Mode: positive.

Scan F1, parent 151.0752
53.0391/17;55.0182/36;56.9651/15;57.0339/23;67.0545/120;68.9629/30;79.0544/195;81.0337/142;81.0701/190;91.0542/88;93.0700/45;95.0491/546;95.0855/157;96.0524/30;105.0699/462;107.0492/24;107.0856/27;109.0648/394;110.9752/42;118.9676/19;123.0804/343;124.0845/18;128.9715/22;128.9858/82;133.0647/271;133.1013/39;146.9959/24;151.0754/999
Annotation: The ion is C9H11O2+. Estimated probability 1.00. tR 220 s.
Peaks: 151.0754: precursor; 133.0647: C9H9O+ (loss of H2O); 123.0804: C8H11O+ (loss of CO); 109.0648: C7H9O+ (loss of C2H2O); 107.0856: C8H11+ (loss of CO2); 107.0492: C7H7O+ (loss of C2H4O); 105.0699: C8H9+ (loss of CH2O2); 95.0855: C7H11+ (loss of C2O2); 95.0491: C6H7O+ (loss of C3H4O); 93.0700: C7H9+ (loss of C2H2O2); 91.0542: C7H7+ (loss of C2H4O2); 81.0701: C6H9+ (loss of C3H2O2); 81.0337: C5H5O+ (loss of C4H6O); 79.0544: C6H7+ (loss of C3H4O2); 67.0545: C5H7+ (loss of C4H4O2); 57.0339: C3H5O+ (loss of C6H6O); 55.0182: C3H3O+ (loss of C6H8O)

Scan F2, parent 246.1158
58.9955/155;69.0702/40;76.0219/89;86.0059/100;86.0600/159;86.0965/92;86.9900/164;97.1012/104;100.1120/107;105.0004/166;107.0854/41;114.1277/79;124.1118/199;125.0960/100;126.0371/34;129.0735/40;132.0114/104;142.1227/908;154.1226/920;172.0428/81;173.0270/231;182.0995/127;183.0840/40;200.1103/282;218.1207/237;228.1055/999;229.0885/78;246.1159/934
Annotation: The ion is C11H20NO3S+. Class: Carboxylic acids and derivatives. Estimated probability 0.98. tR 228 s.
Peaks: 246.1159: precursor; 229.0885: C11H17O3S+ (loss of NH3); 228.1055: C11H18NO2S+ (loss of H2O); 218.1207: C10H20NO2S+ (loss of CO); 200.1103: C10H18NOS+ (loss of CH2O2); 183.0840: C10H15OS+ (loss of CH5NO2); 182.0995: C10H16NS+ (loss of CH2O2 + H2O); 173.0270: C7H9O3S+ (loss of C4H11N); 172.0428: C7H10NO2S+ (loss of C4H10O); 154.1226: C9H16NO+ (loss of C2H4O2S); 142.1227: C8H16NO+; 132.0114: C4H6NO2S+; 125.0960: C8H13O+; 124.1118: C8H14N+; 114.1277: C7H16N+; 107.0854: C8H11+; 105.0004: C3H5O2S+; 100.1120: C6H14N+; 97.1012: C7H13+; 86.9900: C3H3OS+; 86.0965: C5H12N+; 86.0600: C4H8NO+; 86.0059: C3H4NS+; 76.0219: C2H6NS+; 58.9955: C2H3S+

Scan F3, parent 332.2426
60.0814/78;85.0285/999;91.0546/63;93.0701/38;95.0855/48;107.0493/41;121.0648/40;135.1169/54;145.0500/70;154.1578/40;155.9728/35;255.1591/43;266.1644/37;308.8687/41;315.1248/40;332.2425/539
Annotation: Level 3: CAR 10:0;O | C17H33NO5 | [M+H]+. Only the carbons, unsaturation and extra oxygens of the chain are known. tR 234 s.
Peaks: 332.2425: precursor; 255.1591: C14H23O4+ (loss of C3H11NO); 145.0500: C6H9O4+; 135.1169: C10H15+; 121.0648: C8H9O+; 107.0493: C7H7O+; 95.0855: C7H11+; 91.0546: C7H7+; 85.0285: C4H5O2+; 60.0814: C3H10N+

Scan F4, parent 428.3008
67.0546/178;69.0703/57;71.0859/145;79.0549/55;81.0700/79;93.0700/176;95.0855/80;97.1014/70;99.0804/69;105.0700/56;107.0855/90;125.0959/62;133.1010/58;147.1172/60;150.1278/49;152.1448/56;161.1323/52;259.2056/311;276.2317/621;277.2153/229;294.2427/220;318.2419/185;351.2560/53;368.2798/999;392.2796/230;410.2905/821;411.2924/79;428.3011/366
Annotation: Likely formula C23H41NO6 ([M+H]+, ion C23H42NO6+). Estimated probability 0.70. tR 237 s.
Peaks: 428.3011: precursor; 410.2905: C23H40NO5+ (loss of H2O); 392.2796: C23H38NO4+ (loss of 2 H2O); 368.2798: C21H38NO4+ (loss of C2H4O2); 318.2419: C20H32NO2+; 294.2427: C18H32NO2+; 277.2153: C18H29O2+; 276.2317: C18H30NO+; 161.1323: C12H17+; 150.1278: C10H16N+; 147.1172: C11H15+; 133.1010: C10H13+; 125.0959: C8H13O+; 107.0855: C8H11+; 105.0700: C8H9+; 99.0804: C6H11O+; 97.1014: C7H13+; 95.0855: C7H11+; 93.0700: C7H9+; 81.0700: C6H9+; 79.0549: C6H7+; 71.0859: C5H11+; 69.0703: C5H9+; 67.0546: C5H7+

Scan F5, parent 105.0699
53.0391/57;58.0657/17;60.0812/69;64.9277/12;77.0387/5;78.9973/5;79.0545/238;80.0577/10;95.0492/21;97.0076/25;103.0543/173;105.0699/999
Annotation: The ion is C8H9+. Estimated probability 1.00. tR 237 s.
Peaks: 105.0699: precursor; 79.0545: C6H7+ (loss of C2H2); 53.0391: C4H5+ (loss of C4H4)

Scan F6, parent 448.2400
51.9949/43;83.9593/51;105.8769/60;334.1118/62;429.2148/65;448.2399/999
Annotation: Unknown. tR 238 s.

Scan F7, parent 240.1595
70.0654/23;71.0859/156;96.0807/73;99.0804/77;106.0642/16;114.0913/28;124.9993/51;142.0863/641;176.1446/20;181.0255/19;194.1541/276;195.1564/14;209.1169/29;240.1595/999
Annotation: Likely formula C13H21NO3 ([M+H]+, ion C13H22NO3+). Class: Carboxylic acids and derivatives. Estimated probability 0.72. tR 239 s.
Peaks: 240.1595: precursor; 209.1169: C12H17O3+ (loss of CH5N); 194.1541: C12H20NO+ (loss of CH2O2); 142.0863: C7H12NO2+ (loss of C6H10O); 114.0913: C6H12NO+; 99.0804: C6H11O+; 96.0807: C6H10N+; 71.0859: C5H11+

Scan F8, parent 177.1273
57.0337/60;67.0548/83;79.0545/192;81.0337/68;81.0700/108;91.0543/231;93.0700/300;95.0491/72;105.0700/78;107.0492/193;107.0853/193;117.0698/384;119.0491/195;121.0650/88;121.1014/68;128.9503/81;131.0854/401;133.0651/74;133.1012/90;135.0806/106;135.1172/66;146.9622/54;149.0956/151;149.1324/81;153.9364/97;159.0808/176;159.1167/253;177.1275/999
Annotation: The ion is C12H17O+. Estimated probability 1.00. tR 241 s.
Peaks: 177.1275: precursor; 159.1167: C12H15+ (loss of H2O); 149.1324: C11H17+ (loss of CO); 149.0956: C10H13O+ (loss of C2H4); 135.1172: C10H15+ (loss of C2H2O); 135.0806: C9H11O+ (loss of C3H6); 133.1012: C10H13+ (loss of C2H4O); 133.0651: C9H9O+ (loss of C3H8); 131.0854: C10H11+ (loss of C2H6O); 121.1014: C9H13+ (loss of C3H4O); 121.0650: C8H9O+ (loss of C4H8); 119.0491: C8H7O+ (loss of C4H10); 117.0698: C9H9+ (loss of C3H8O); 107.0853: C8H11+ (loss of C4H6O); 107.0492: C7H7O+ (loss of C5H10); 105.0700: C8H9+ (loss of C4H8O); 95.0491: C6H7O+ (loss of C6H10); 93.0700: C7H9+ (loss of C5H8O); 91.0543: C7H7+ (loss of C5H10O); 81.0700: C6H9+ (loss of C6H8O); 81.0337: C5H5O+ (loss of C7H12); 79.0545: C6H7+ (loss of C6H10O); 67.0548: C5H7+; 57.0337: C3H5O+

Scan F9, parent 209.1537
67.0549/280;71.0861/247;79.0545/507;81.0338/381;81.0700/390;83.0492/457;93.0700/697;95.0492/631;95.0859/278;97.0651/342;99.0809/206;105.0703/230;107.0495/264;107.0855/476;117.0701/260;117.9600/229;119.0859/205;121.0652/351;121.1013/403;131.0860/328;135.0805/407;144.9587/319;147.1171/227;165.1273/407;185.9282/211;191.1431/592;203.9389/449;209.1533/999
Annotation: The ion is C13H21O2+. Estimated probability 0.99. tR 241 s.
Peaks: 209.1533: precursor; 191.1431: C13H19O+ (loss of H2O); 165.1273: C11H17O+ (loss of C2H4O); 147.1171: C11H15+ (loss of C2H6O2); 135.0805: C9H11O+ (loss of C4H10O); 131.0860: C10H11+ (loss of C3H10O2); 121.1013: C9H13+ (loss of C4H8O2); 121.0652: C8H9O+ (loss of C5H12O); 119.0859: C9H11+ (loss of C4H10O2); 107.0855: C8H11+; 107.0495: C7H7O+; 105.0703: C8H9+; 99.0809: C6H11O+; 97.0651: C6H9O+; 95.0859: C7H11+; 95.0492: C6H7O+; 93.0700: C7H9+; 83.0492: C5H7O+; 81.0700: C6H9+; 81.0338: C5H5O+; 79.0545: C6H7+; 71.0861: C5H11+; 67.0549: C5H7+

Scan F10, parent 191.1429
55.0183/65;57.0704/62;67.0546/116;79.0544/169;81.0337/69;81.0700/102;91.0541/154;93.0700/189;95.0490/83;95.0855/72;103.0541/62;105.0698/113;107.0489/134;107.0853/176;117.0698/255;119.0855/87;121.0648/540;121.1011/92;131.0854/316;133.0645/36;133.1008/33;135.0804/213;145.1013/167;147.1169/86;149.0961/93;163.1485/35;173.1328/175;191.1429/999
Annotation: The ion is C13H19O+. Estimated probability 1.00. Co-elutes with F9, which gives this ion as a fragment: possibly formed in the source. tR 242 s.
Peaks: 191.1429: precursor; 173.1328: C13H17+ (loss of H2O); 163.1485: C12H19+ (loss of CO); 149.0961: C10H13O+ (loss of C3H6); 147.1169: C11H15+ (loss of C2H4O); 145.1013: C11H13+ (loss of C2H6O); 135.0804: C9H11O+ (loss of C4H8); 133.1008: C10H13+ (loss of C3H6O); 133.0645: C9H9O+ (loss of C4H10); 131.0854: C10H11+ (loss of C3H8O); 121.1011: C9H13+ (loss of C4H6O); 121.0648: C8H9O+ (loss of C5H10); 119.0855: C9H11+ (loss of C4H8O); 117.0698: C9H9+ (loss of C4H10O); 107.0853: C8H11+ (loss of C5H8O); 107.0489: C7H7O+ (loss of C6H12); 105.0698: C8H9+ (loss of C5H10O); 103.0541: C8H7+ (loss of C5H12O); 95.0855: C7H11+ (loss of C6H8O); 95.0490: C6H7O+ (loss of C7H12); 93.0700: C7H9+ (loss of C6H10O); 91.0541: C7H7+; 81.0700: C6H9+; 81.0337: C5H5O+; 79.0544: C6H7+; 67.0546: C5H7+; 57.0704: C4H9+; 55.0183: C3H3O+

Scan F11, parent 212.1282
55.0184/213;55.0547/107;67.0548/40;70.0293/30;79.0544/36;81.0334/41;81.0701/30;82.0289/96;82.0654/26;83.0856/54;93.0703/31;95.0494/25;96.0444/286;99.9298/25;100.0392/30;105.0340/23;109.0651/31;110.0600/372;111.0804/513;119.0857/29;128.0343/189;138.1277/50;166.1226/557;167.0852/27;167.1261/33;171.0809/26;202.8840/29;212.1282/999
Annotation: The ion is C11H18NO3+. Class: Carboxylic acids and derivatives. Estimated probability 0.99. tR 243 s.
Peaks: 212.1282: precursor; 166.1226: C10H16NO+ (loss of CH2O2); 138.1277: C9H16N+ (loss of C2H2O3); 128.0343: C5H6NO3+ (loss of C6H12); 119.0857: C9H11+ (loss of C2H7NO3); 111.0804: C7H11O+; 110.0600: C6H8NO+; 109.0651: C7H9O+; 105.0340: C7H5O+; 100.0392: C4H6NO2+; 96.0444: C5H6NO+; 95.0494: C6H7O+; 93.0703: C7H9+; 83.0856: C6H11+; 82.0654: C5H8N+; 82.0289: C4H4NO+; 81.0701: C6H9+; 81.0334: C5H5O+; 79.0544: C6H7+; 70.0293: C3H4NO+; 67.0548: C5H7+; 55.0547: C4H7+; 55.0184: C3H3O+

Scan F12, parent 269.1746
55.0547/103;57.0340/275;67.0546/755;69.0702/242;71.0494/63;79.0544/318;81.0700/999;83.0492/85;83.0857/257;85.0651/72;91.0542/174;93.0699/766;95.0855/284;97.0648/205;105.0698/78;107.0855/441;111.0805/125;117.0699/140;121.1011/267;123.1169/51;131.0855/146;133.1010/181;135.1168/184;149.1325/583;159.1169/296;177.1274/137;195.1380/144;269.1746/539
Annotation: The ion is C15H25O4+. Estimated probability 1.00. tR 246 s.
Peaks: 269.1746: precursor; 195.1380: C12H19O2+ (loss of C3H6O2); 177.1274: C12H17O+ (loss of C3H8O3); 159.1169: C12H15+; 149.1325: C11H17+; 135.1168: C10H15+; 133.1010: C10H13+; 131.0855: C10H11+; 123.1169: C9H15+; 121.1011: C9H13+; 117.0699: C9H9+; 111.0805: C7H11O+; 107.0855: C8H11+; 105.0698: C8H9+; 97.0648: C6H9O+; 95.0855: C7H11+; 93.0699: C7H9+; 91.0542: C7H7+; 85.0651: C5H9O+; 83.0857: C6H11+; 83.0492: C5H7O+; 81.0700: C6H9+; 79.0544: C6H7+; 71.0494: C4H7O+; 69.0702: C5H9+; 67.0546: C5H7+; 57.0340: C3H5O+; 55.0547: C4H7+

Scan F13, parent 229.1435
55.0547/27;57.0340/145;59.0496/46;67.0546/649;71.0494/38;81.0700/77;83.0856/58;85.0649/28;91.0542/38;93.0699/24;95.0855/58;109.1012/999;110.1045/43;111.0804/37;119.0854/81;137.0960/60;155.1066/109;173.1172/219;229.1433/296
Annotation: Likely formula C12H20O4 ([M+H]+, ion C12H21O4+). Estimated probability 0.96. tR 247 s.
Peaks: 229.1433: precursor; 173.1172: C9H17O3+ (loss of C3H4O); 155.1066: C9H15O2+ (loss of C3H6O2); 137.0960: C9H13O+ (loss of C3H8O3); 119.0854: C9H11+; 109.1012: C8H13+; 95.0855: C7H11+; 83.0856: C6H11+; 81.0700: C6H9+; 67.0546: C5H7+; 59.0496: C3H7O+; 57.0340: C3H5O+

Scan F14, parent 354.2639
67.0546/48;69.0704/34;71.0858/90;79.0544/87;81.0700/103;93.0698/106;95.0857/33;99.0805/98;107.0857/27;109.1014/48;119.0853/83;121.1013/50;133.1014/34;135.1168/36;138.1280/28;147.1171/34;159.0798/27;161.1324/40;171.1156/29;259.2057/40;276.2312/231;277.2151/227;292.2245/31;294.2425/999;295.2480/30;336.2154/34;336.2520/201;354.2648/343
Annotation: The ion is C20H36NO4+. Estimated probability 1.00. tR 249 s.
Peaks: 354.2648: precursor; 294.2425: C18H32NO2+ (loss of C2H4O2); 276.2312: C18H30NO+ (loss of C2H6O3); 161.1324: C12H17+; 121.1013: C9H13+; 119.0853: C9H11+; 109.1014: C8H13+; 99.0805: C6H11O+; 93.0698: C7H9+; 81.0700: C6H9+; 79.0544: C6H7+; 71.0858: C5H11+; 67.0546: C5H7+

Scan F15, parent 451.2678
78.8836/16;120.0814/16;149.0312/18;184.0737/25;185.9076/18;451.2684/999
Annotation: No confident match or formula. tR 251 s.

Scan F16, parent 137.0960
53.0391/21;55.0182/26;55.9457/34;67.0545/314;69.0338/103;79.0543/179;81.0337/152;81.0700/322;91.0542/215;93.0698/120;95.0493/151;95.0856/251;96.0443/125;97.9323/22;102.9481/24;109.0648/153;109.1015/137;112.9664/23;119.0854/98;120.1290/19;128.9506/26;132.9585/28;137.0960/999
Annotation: The ion is C9H13O+. Estimated probability 1.00. tR 252 s.
Peaks: 137.0960: precursor; 119.0854: C9H11+ (loss of H2O); 109.1015: C8H13+ (loss of CO); 109.0648: C7H9O+ (loss of C2H4); 95.0856: C7H11+ (loss of C2H2O); 95.0493: C6H7O+ (loss of C3H6); 93.0698: C7H9+ (loss of C2H4O); 91.0542: C7H7+ (loss of C2H6O); 81.0700: C6H9+ (loss of C3H4O); 81.0337: C5H5O+ (loss of C4H8); 79.0543: C6H7+ (loss of C3H6O); 69.0338: C4H5O+ (loss of C5H8); 67.0545: C5H7+ (loss of C4H6O); 55.0182: C3H3O+ (loss of C6H10); 53.0391: C4H5+ (loss of C5H8O)

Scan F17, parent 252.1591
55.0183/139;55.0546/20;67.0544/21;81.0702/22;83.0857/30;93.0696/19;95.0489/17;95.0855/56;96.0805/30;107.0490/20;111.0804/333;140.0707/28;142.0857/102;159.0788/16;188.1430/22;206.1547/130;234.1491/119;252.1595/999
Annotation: Likely formula C14H21NO3 ([M+H]+, ion C14H22NO3+). Estimated probability 0.81. tR 256 s.
Peaks: 252.1595: precursor; 234.1491: C14H20NO2+ (loss of H2O); 206.1547: C13H20NO+ (loss of CH2O2); 188.1430: C13H18N+ (loss of CH2O2 + H2O); 142.0857: C7H12NO2+; 140.0707: C7H10NO2+; 111.0804: C7H11O+; 107.0490: C7H7O+; 96.0805: C6H10N+; 95.0855: C7H11+; 95.0489: C6H7O+; 93.0696: C7H9+; 83.0857: C6H11+; 81.0702: C6H9+; 67.0544: C5H7+; 55.0546: C4H7+; 55.0183: C3H3O+

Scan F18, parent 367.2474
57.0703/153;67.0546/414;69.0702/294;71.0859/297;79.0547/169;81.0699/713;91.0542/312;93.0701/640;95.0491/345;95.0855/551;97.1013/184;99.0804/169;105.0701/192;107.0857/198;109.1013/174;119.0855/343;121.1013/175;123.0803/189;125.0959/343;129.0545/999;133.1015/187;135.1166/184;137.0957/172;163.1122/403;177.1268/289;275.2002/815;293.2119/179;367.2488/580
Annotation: The ion is C21H35O5+. Estimated probability 0.99. tR 257 s.
Peaks: 367.2488: precursor; 293.2119: C18H29O3+ (loss of C3H6O2); 275.2002: C18H27O2+ (loss of C3H8O3); 177.1268: C12H17O+; 163.1122: C11H15O+; 137.0957: C9H13O+; 135.1166: C10H15+; 133.1015: C10H13+; 129.0545: C6H9O3+; 125.0959: C8H13O+; 123.0803: C8H11O+; 121.1013: C9H13+; 119.0855: C9H11+; 109.1013: C8H13+; 107.0857: C8H11+; 105.0701: C8H9+; 99.0804: C6H11O+; 97.1013: C7H13+; 95.0855: C7H11+; 95.0491: C6H7O+; 93.0701: C7H9+; 91.0542: C7H7+; 81.0699: C6H9+; 79.0547: C6H7+; 71.0859: C5H11+; 69.0702: C5H9+; 67.0546: C5H7+; 57.0703: C4H9+

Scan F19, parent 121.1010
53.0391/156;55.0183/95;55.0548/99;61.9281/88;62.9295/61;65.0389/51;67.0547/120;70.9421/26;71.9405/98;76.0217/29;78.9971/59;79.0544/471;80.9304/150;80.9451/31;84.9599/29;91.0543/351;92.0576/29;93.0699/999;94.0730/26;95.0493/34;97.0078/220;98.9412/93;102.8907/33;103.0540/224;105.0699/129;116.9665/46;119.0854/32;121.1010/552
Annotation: The ion is C9H13+. Estimated probability 1.00. tR 258 s.
Possible structures for C9H14O [M+H-H2O]+ (probability): cyclonona-2,6-dien-1-ol, OC1C=CCCC=CCC1: 0.05; nona-3,5,7-trien-2-ol, CC=CC=CC=CC(C)O: 0.03; something else: 0.92
Peaks: 121.1010: precursor; 105.0699: C8H9+ (loss of CH4); 93.0699: C7H9+ (loss of C2H4); 91.0543: C7H7+ (loss of C2H6); 79.0544: C6H7+ (loss of C3H6); 67.0547: C5H7+ (loss of C4H6); 65.0389: C5H5+ (loss of C4H8); 55.0548: C4H7+ (loss of C5H6); 53.0391: C4H5+ (loss of C5H8)

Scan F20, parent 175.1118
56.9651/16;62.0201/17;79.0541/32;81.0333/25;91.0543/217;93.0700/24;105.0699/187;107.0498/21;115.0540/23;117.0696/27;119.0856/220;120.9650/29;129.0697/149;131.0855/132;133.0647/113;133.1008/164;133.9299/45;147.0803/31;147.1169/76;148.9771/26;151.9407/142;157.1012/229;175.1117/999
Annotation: The ion is C12H15O+. Estimated probability 1.00. tR 259 s.
Peaks: 175.1117: precursor; 157.1012: C12H13+ (loss of H2O); 147.1169: C11H15+ (loss of CO); 147.0803: C10H11O+ (loss of C2H4); 133.1008: C10H13+ (loss of C2H2O); 133.0647: C9H9O+ (loss of C3H6); 131.0855: C10H11+ (loss of C2H4O); 129.0697: C10H9+ (loss of C2H6O); 119.0856: C9H11+ (loss of C3H4O); 117.0696: C9H9+ (loss of C3H6O); 115.0540: C9H7+ (loss of C3H8O); 107.0498: C7H7O+ (loss of C5H8); 105.0699: C8H9+ (loss of C4H6O); 93.0700: C7H9+ (loss of C5H6O); 91.0543: C7H7+ (loss of C5H8O); 81.0333: C5H5O+ (loss of C7H10); 79.0541: C6H7+ (loss of C6H8O)

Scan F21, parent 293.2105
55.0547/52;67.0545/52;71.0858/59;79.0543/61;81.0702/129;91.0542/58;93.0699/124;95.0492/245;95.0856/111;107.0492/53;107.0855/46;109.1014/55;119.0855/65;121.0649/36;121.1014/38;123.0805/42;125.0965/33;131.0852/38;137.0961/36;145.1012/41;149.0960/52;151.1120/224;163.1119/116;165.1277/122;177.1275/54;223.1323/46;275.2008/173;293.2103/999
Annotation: The ion is C18H29O3+. Estimated probability 1.00. tR 260 s.
Peaks: 293.2103: precursor; 275.2008: C18H27O2+ (loss of H2O); 223.1323: C13H19O3+ (loss of C5H10); 177.1275: C12H17O+; 165.1277: C11H17O+; 163.1119: C11H15O+; 151.1120: C10H15O+; 149.0960: C10H13O+; 145.1012: C11H13+; 137.0961: C9H13O+; 131.0852: C10H11+; 125.0965: C8H13O+; 123.0805: C8H11O+; 121.1014: C9H13+; 121.0649: C8H9O+; 119.0855: C9H11+; 109.1014: C8H13+; 107.0855: C8H11+; 107.0492: C7H7O+; 95.0856: C7H11+; 95.0492: C6H7O+; 93.0699: C7H9+; 91.0542: C7H7+; 81.0702: C6H9+; 79.0543: C6H7+; 71.0858: C5H11+; 67.0545: C5H7+; 55.0547: C4H7+

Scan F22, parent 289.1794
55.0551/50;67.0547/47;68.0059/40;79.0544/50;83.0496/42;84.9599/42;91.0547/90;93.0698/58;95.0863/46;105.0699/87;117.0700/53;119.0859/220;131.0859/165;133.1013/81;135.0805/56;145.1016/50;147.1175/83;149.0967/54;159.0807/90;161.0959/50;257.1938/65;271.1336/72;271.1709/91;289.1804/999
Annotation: The ion is C18H25O3+. Estimated probability 0.99. tR 261 s.
Peaks: 289.1804: precursor; 161.0959: C11H13O+; 159.0807: C11H11O+; 149.0967: C10H13O+; 147.1175: C11H15+; 145.1016: C11H13+; 135.0805: C9H11O+; 133.1013: C10H13+; 131.0859: C10H11+; 119.0859: C9H11+; 117.0700: C9H9+; 105.0699: C8H9+; 95.0863: C7H11+; 93.0698: C7H9+; 91.0547: C7H7+; 83.0496: C5H7O+; 79.0544: C6H7+; 67.0547: C5H7+; 55.0551: C4H7+

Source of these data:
Source: Mus musculus
Acquired on: Q Exactive
Material: kidney
Method: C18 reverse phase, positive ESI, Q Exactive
Sex: female
Extract: methanol-water (1:1)
Dataset: ABX 3D Mouse Plates 17-21
Accession: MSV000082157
